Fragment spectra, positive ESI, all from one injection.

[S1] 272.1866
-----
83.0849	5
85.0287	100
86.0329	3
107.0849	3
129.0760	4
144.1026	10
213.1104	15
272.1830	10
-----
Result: Fragments: 144.1026 C7H14NO2+, 85.0287 C4H5O2+, 83.0849 C6H11+. Ion formula C14H26NO4+; adduct and structure open. Likely class: Fatty Acyls. (p = 1.00). Retention time: 185 s.

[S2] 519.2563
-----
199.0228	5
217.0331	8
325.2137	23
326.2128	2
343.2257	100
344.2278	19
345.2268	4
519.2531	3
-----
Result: Ion C26H40NaO9+, likely [M+Na]+ of C26H40O9; structure open. (p = 0.98). Retention time: 319 s.

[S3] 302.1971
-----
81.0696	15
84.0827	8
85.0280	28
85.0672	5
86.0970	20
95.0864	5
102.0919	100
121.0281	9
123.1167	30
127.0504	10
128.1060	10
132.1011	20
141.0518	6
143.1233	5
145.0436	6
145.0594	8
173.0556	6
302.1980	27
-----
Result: Ion formula C15H28NO5+; adduct and structure open. (p = 0.94). Retention time: 56 s.
Chance of each structure for C15H27NO5 [M+H]+: CC1(C)CC(OC(=O)CCC(=O)O)CC(C)(C)N1CCO 0.15; not listed 0.85

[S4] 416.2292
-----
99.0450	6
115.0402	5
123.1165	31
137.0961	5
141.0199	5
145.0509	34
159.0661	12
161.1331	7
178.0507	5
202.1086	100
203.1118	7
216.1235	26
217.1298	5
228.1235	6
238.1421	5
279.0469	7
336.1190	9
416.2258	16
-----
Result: Ion C20H34NO8+, likely [M+H]+ of C20H33NO8; structure open. (p = 0.91). Retention time: 180 s.
Chance of each structure for C20H33NO8 [M+H]+: COC(=O)CCC(=O)OC1CC(C)(C)N(CCOC(=O)CCC(=O)O)C(C)(C)C1 (in silico) 0.21; not listed 0.79

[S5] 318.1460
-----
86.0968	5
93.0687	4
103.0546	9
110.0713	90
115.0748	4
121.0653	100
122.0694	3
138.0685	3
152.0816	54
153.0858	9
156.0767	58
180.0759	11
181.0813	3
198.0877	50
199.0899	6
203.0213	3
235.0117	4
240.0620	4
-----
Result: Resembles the [M+H]+ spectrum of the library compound (O=C(CCNCc1ccccc1)NC(Cc1cnc[nH]1)C(=O)O, m/z 317.1608); the precursor differs by +O -HN. Ion C16H20N3O4+, neutral C16H19N3O4. The formula is firmer than the structure. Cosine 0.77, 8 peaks. Retention time: 55 s.

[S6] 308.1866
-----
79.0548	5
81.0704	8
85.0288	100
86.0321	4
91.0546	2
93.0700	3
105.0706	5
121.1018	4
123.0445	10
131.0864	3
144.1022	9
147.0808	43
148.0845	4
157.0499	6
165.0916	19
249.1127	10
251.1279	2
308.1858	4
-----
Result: Fragment formulas: 249.1127 C14H17O4+, 165.0916 C10H13O2+, 147.0808 C10H11O+, 144.1022 C7H14NO2+, 123.0445 C7H7O2+, 85.0288 C4H5O2+. Ion formula C17H26NO4+; adduct and structure open. (p = 1.00). Retention time: 239 s.

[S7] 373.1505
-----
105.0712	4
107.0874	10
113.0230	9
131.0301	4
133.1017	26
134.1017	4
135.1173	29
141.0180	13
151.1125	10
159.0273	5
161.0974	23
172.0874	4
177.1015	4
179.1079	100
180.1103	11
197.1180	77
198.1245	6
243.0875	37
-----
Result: Ion C17H25O9+, likely [M+H]+ of C17H24O9; structure open. (p = 0.98). Retention time: 169 s.
Chance of each structure for C17H24O9 [M+H]+: CC1(C)CC(OC2OC(C(=O)O)C(O)C(O)C2O)CC2(C)OC(=O)C=C12 (in silico) 0.16; not listed 0.84

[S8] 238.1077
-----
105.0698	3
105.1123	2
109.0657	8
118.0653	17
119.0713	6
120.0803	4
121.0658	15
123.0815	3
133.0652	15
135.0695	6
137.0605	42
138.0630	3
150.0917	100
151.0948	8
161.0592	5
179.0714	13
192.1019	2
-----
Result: Peaks explained: 150.0917 C9H12NO+, 137.0605 C8H9O2+, 118.0653 C8H8N+. Ion C12H16NO4+, likely [M+H]+ of C12H15NO4; structure open. (p = 1.00). Retention time: 192 s.
Chance of each structure for C12H15NO4 [M+H]+: N-Acetyl-O-methyltyrosine, COc1ccc(CC(NC(C)=O)C(=O)O)cc1 0.30; not listed 0.70

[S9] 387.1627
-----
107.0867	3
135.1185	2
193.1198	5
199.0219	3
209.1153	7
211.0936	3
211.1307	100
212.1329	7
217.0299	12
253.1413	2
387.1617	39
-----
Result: Ion C16H28NaO9+, likely [M+Na]+ of C16H28O9; structure open. (p = 0.98). Retention time: 199 s.

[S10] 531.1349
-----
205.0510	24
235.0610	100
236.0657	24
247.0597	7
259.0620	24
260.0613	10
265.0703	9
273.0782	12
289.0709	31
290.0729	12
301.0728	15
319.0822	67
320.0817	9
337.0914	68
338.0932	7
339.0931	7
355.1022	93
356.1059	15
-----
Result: Fragment formulas: 355.1022 C16H19O9+, 235.0610 C12H11O5+. Ion C22H27O15+, likely [M+H]+ of C22H26O15; structure open. Likely class: Organooxygen compounds. (p = 0.97). Retention time: 86 s.

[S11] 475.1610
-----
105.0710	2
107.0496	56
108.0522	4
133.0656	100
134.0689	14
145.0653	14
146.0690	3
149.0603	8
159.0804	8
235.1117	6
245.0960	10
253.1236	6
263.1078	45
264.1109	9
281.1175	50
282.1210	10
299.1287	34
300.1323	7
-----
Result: Ion C24H27O10+, likely [M+H]+ of C24H26O10; structure open. Likely class: Lignan glycosides. (p = 0.98). Retention time: 229 s.
Chance of each structure for C24H26O10 [M+H]+: Enterolactone 3''-glucuronide, O=C1OCC(Cc2cccc(OC3OC(C(=O)O)C(O)C(O)C3O)c2)C1Cc1cccc(O)c1 0.36; Enterolactone 3'-glucuronide, O=C1OCC(Cc2cccc(O)c2)C1Cc1cccc(OC2OC(C(=O)O)C(O)C(O)C2O)c1 0.32; not listed 0.32

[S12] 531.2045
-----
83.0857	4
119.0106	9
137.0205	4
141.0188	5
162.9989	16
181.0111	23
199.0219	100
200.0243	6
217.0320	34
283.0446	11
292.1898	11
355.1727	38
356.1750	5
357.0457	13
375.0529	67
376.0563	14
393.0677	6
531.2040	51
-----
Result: Assigned ions: 357.0457 C12H14NaO11+, 355.1727 C16H28NaO7+, 283.0446 C10H12NaO8+, 217.0320 C6H10NaO7+, 199.0219 C6H8NaO6+, 181.0111 C6H6NaO5+. Ion C22H36NaO13+, likely [M+Na]+ of C22H36O13; structure open. (p = 0.98). Retention time: 238 s.

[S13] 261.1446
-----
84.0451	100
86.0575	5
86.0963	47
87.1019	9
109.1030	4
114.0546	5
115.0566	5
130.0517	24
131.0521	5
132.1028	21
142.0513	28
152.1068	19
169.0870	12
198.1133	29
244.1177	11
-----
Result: [M+H]+ of C11H20N2O5: gamma-Glutamylleucine, CC(C)CC(NC(=O)CCC(N)C(=O)O)C(=O)O, or an isomer much like it. Likely class: Carboxylic acids and derivatives. (p = 0.91). Retention time: 74 s.
Chance of each structure for C11H20N2O5 [M+H]+: gamma-Glutamylleucine, CC(C)CC(NC(=O)CCC(N)C(=O)O)C(=O)O 0.47; gamma-Glu-Ile, CCC(C)C(NC(=O)CCC(N)C(=O)O)C(=O)O 0.05; CC(C)CC(NC(CCC(N)=O)C(=O)O)C(=O)O 0.04; Glu-Leu, CC(C)CC(NC(=O)C(N)CCC(=O)O)C(=O)O 0.03; not listed 0.41

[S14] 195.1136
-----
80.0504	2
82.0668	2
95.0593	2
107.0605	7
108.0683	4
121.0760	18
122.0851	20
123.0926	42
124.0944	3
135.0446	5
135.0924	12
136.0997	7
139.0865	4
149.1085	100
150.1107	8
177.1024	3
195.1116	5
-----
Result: Main product ions: 149.1085 C9H13N2+, 123.0926 C7H11N2+. Ion C10H15N2O2+, likely [M+H]+ of C10H14N2O2; structure open. (p = 0.96). Retention time: 170 s.
Chance of each structure for C10H14N2O2 [M+H]+: 4-(5,6-dimethylpyrazin-2-yl)butanoic acid, Cc1ncc(CCCC(=O)O)nc1C 0.10; Cc1cnc(C)c(CCCC(=O)O)n1 (in silico) 0.07; Cc1cnc(CCCC(=O)O)c(C)n1 (in silico) 0.04; not listed 0.79

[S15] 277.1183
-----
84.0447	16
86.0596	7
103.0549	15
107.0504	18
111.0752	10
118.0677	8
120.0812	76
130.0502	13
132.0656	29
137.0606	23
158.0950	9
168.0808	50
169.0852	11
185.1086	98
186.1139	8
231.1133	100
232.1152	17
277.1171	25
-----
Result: Ion C14H17N2O4+, likely [M+H]+ of C14H16N2O4; structure open. Likely class: Carboxylic acids and derivatives. (p = 0.94). Retention time: 54 s.
Chance of each structure for C14H16N2O4 [M+H]+: N#CCCC(NC(Cc1ccccc1)C(=O)O)C(=O)O (in silico) 0.16; not listed 0.84

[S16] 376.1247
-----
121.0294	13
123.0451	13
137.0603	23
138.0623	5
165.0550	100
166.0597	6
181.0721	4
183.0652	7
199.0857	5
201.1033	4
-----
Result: Ion C15H22NO10+, likely [M+NH4]+ of C15H18O10; structure open. (p = 0.98). Retention time: 44 s.
Chance of each structure for C15H18O10 [M+NH4]+: O=C(CCc1cc(O)cc(O)c1)OC1OC(C(=O)O)C(O)C(O)C1O (in silico) 0.10; not listed 0.90

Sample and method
Species: Homo sapiens
MS platform: maXis
Method: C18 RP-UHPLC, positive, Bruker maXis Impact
Material: urine
Clinical group: pregnant
Treatment: before probiotic supplement
Project: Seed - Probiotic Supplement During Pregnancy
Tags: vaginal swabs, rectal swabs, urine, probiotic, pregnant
